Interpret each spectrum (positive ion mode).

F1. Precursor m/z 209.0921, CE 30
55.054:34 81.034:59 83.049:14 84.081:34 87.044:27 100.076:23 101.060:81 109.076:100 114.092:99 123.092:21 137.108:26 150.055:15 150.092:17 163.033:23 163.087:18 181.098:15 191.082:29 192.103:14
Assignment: Tentative composition C10H13N2O3+. (p = 0.87).
Peaks: 191.082 = C10H11N2O2+ (H2O lost); 181.098 = C9H13N2O2+ (CO lost); 163.087 = C9H11N2O+ (CH2O2 lost); 150.092 = C9H12NO+ (CHNO2 lost); 150.055 = C8H8NO2+ (C2H5NO lost); 137.108 = C8H13N2+ (C2O3 lost); 123.092 = C7H11N2+ (C3H2O3 lost); 109.076 = C6H9N2+; 101.060 = C5H9O2+; 100.076 = C5H10NO+; 87.044 = C4H7O2+; 84.081 = C5H10N+; 83.049 = C5H7O+; 81.034 = C5H5O+; 55.054 = C4H7+

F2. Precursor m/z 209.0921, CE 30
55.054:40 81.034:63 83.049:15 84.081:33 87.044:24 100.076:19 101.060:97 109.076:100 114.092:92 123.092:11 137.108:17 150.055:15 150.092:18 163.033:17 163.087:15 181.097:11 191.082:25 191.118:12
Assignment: Tentative composition C10H13N2O3+. (p = 0.87).
Peaks: 191.082 = C10H11N2O2+ (H2O lost); 181.097 = C9H13N2O2+ (CO lost); 163.087 = C9H11N2O+ (CH2O2 lost); 150.092 = C9H12NO+ (CHNO2 lost); 150.055 = C8H8NO2+ (C2H5NO lost); 137.108 = C8H13N2+ (C2O3 lost); 123.092 = C7H11N2+ (C3H2O3 lost); 109.076 = C6H9N2+; 101.060 = C5H9O2+; 100.076 = C5H10NO+; 87.044 = C4H7O2+; 84.081 = C5H10N+; 83.049 = C5H7O+; 81.034 = C5H5O+; 55.054 = C4H7+

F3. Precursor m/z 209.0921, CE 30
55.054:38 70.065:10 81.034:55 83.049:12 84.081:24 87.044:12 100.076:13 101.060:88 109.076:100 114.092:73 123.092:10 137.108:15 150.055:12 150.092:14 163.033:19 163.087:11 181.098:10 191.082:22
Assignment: Unassigned.

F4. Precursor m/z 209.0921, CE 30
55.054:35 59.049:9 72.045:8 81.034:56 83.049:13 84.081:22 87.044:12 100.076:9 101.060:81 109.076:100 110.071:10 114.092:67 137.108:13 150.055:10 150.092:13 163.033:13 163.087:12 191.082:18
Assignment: No confident match or formula.

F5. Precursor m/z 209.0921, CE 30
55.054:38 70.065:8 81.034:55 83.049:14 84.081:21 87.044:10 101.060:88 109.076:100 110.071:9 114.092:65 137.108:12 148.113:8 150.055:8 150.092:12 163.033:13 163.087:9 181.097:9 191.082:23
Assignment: Unknown.

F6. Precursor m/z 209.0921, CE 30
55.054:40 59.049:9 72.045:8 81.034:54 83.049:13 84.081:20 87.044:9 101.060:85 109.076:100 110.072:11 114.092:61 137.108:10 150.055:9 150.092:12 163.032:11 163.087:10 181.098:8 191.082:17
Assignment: No annotation.

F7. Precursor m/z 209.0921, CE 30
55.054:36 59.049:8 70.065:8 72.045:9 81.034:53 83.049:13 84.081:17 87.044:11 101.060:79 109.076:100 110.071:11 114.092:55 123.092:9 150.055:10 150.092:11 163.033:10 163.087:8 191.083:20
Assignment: Unknown.

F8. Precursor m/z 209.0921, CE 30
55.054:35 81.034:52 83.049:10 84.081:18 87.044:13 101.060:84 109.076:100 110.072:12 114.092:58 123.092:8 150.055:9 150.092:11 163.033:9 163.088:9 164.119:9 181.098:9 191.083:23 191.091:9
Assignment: No annotation.

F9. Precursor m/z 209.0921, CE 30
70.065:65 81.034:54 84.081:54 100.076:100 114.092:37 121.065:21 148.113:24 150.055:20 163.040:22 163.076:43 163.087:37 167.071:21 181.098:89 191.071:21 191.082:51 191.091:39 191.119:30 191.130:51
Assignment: Likely formula C10H12N2O3 ([M+H]+, ion C10H13N2O3+). (p = 0.82).
Peaks: 191.082 = C10H11N2O2+ (H2O lost); 181.098 = C9H13N2O2+ (CO lost); 167.071 = C9H11O3+ (CH2N2 lost); 163.087 = C9H11N2O+ (CH2O2 lost); 163.040 = C9H7O3+ (CH6N2 lost); 150.055 = C8H8NO2+ (C2H5NO lost); 121.065 = C8H9O+ (C2H4N2O2 lost); 100.076 = C5H10NO+; 84.081 = C5H10N+; 81.034 = C5H5O+; 70.065 = C4H8N+

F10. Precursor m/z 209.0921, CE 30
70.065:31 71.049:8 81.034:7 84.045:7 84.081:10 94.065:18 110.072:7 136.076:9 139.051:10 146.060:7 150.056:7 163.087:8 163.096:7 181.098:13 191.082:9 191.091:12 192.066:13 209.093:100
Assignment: No confident match or formula.

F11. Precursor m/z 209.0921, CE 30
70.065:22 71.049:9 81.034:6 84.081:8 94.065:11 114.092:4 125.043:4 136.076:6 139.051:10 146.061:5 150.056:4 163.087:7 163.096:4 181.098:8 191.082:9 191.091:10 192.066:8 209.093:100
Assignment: Likely formula C10H12N2O3 ([M+H]+, ion C10H13N2O3+). (p = 0.76).
Peaks: 209.093 = precursor; 192.066 = C10H10NO3+ (NH3 lost); 191.082 = C10H11N2O2+ (H2O lost); 181.098 = C9H13N2O2+ (CO lost); 163.087 = C9H11N2O+ (CH2O2 lost); 150.056 = C8H8NO2+ (C2H5NO lost); 146.061 = C9H8NO+ (CH5NO2 lost); 139.051 = C6H7N2O2+ (C4H6O lost); 136.076 = C8H10NO+ (C2H3NO2 lost); 94.065 = C6H8N+; 84.081 = C5H10N+; 81.034 = C5H5O+; 71.049 = C4H7O+; 70.065 = C4H8N+

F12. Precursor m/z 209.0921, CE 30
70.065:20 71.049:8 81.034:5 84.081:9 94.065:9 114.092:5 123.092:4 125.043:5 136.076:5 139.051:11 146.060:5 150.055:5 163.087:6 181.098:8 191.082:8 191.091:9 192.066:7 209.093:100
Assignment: Likely formula C10H12N2O3 ([M+H]+, ion C10H13N2O3+). (p = 0.77).
Peaks: 209.093 = precursor; 192.066 = C10H10NO3+ (NH3 lost); 191.082 = C10H11N2O2+ (H2O lost); 181.098 = C9H13N2O2+ (CO lost); 163.087 = C9H11N2O+ (CH2O2 lost); 150.055 = C8H8NO2+ (C2H5NO lost); 146.060 = C9H8NO+ (CH5NO2 lost); 139.051 = C6H7N2O2+ (C4H6O lost); 136.076 = C8H10NO+ (C2H3NO2 lost); 123.092 = C7H11N2+ (C3H2O3 lost); 94.065 = C6H8N+; 84.081 = C5H10N+; 81.034 = C5H5O+; 71.049 = C4H7O+; 70.065 = C4H8N+

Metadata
Acquired on: Thermo Orbitrap Exploris 480
Study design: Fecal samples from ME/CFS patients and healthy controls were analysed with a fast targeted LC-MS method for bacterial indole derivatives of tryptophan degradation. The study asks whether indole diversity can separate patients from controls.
Sample metadata: material: feces; clinical group: healthy control; extract: 50% methanol, C18 solid phase extraction; condition: Control; chromatography: Reversed phase; CORTECS UPLC T3 (50 x 2.1mm, 1.6um)
Study: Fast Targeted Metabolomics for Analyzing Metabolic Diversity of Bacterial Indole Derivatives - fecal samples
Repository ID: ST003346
